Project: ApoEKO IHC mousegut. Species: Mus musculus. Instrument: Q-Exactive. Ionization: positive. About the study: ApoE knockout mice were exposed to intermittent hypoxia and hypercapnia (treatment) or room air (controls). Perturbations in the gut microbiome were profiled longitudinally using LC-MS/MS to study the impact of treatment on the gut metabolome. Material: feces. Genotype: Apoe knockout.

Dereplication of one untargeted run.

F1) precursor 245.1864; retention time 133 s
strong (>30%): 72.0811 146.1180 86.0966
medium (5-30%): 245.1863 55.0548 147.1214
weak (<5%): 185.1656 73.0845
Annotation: C12H25N2O3+; most likely C12H24N2O3 as [M+H]+. No structure assigned. Class: Carboxylic acids and derivatives.
Peaks: 245.1863 = precursor; 185.1656 = C10H21N2O+ loss of C2H4O2; 146.1180 = C7H16NO2+ loss of C5H9NO; 86.0966 = C5H12N+ loss of C7H13NO3; 72.0811 = C4H10N+ loss of C8H15NO3; 55.0548 = C4H7+ loss of C8H18N2O3

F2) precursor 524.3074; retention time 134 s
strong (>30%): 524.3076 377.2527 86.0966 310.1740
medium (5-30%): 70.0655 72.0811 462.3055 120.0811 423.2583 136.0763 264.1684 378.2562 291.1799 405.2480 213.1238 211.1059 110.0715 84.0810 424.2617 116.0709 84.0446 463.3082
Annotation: C23H43N5NaO7+; most likely C23H43N5O7 as [M+Na]+. No structure assigned. Class: Carboxylic acids and derivatives. Another ion of the same compound would help confirm this.
Peaks: 524.3076 = precursor; 462.3055 = C22H41N5NaO4+ loss of CH2O3; 423.2583 = C19H36N4NaO5+ loss of C4H7NO2; 405.2480 = C19H34N4NaO4+ loss of C4H9NO3; 377.2527 = C18H34N4NaO3+ loss of C5H9NO4; 213.1238 = C10H17N2O3+; 211.1059 = C8H16N2NaO3+; 136.0763 = C8H10NO+; 120.0811 = C8H10N+; 116.0709 = C5H10NO2+; 110.0715 = C5H8N3+; 86.0966 = C5H12N+; 84.0810 = C5H10N+; 84.0446 = C4H6NO+; 72.0811 = C4H10N+; 70.0655 = C4H8N+

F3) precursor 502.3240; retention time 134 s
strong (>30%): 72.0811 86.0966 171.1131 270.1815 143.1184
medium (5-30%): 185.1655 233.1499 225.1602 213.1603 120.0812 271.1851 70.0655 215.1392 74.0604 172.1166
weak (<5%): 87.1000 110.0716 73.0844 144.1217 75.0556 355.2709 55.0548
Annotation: C23H44N5O7+; most likely C23H43N5O7 as [M+H]+. No structure assigned. Class: Carboxylic acids and derivatives.
Peaks: 355.2709 = C18H35N4O3+ loss of C5H9NO4; 270.1815 = C13H24N3O3+; 233.1499 = C10H21N2O4+; 225.1602 = C12H21N2O2+; 215.1392 = C10H19N2O3+; 213.1603 = C11H21N2O2+; 185.1655 = C10H21N2O+; 171.1131 = C8H15N2O2+; 143.1184 = C7H15N2O+; 120.0812 = C8H10N+; 110.0716 = C5H8N3+; 86.0966 = C5H12N+; 75.0556 = C2H7N2O+; 74.0604 = C3H8NO+; 72.0811 = C4H10N+; 70.0655 = C4H8N+

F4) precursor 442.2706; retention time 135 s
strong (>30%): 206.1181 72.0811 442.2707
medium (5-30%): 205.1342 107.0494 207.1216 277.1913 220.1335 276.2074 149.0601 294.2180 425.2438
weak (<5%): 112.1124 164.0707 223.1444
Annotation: C25H36N3O4+; most likely C25H35N3O4 as [M+H]+. No structure assigned.
Peaks: 442.2707 = precursor; 425.2438 = C25H33N2O4+ loss of NH3; 294.2180 = C16H28N3O2+ loss of C9H8O2; 277.1913 = C16H25N2O2+ loss of C9H11NO2; 276.2074 = C16H26N3O+ loss of C9H10O3; 220.1335 = C13H18NO2+; 206.1181 = C12H16NO2+; 205.1342 = C12H17N2O+; 149.0601 = C9H9O2+; 112.1124 = C7H14N+; 107.0494 = C7H7O+; 72.0811 = C4H10N+
Candidates for C25H35N3O4 [M+H]+, with the chance of each: NCCCCN(CCCNC(=O)CCc1ccc(O)cc1)C(=O)CCc1ccc(O)cc1 (in silico): 0.17; O=C(CCc1ccc(O)cc1)NCCCCNCCCNC(=O)CCc1ccc(O)cc1 (in silico): 0.03; something else: 0.80

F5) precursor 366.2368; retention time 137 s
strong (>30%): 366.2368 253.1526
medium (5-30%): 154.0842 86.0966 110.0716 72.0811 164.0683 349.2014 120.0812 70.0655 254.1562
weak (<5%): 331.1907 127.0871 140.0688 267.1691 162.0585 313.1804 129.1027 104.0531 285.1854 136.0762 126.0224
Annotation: C17H33N3NaO4+; most likely C17H33N3O4 as [M+Na]+. No structure assigned.
Peaks: 366.2368 = precursor; 267.1691 = C12H24N2NaO3+ loss of C5H9NO; 253.1526 = C11H22N2NaO3+ loss of C6H11NO; 164.0683 = C7H11NNaO2+; 154.0842 = C6H13NNaO2+; 140.0688 = C5H11NNaO2+; 136.0762 = C8H10NO+; 129.1027 = C6H13N2O+; 127.0871 = C6H11N2O+; 120.0812 = C8H10N+; 110.0716 = C5H8N3+; 86.0966 = C5H12N+; 72.0811 = C4H10N+; 70.0655 = C4H8N+
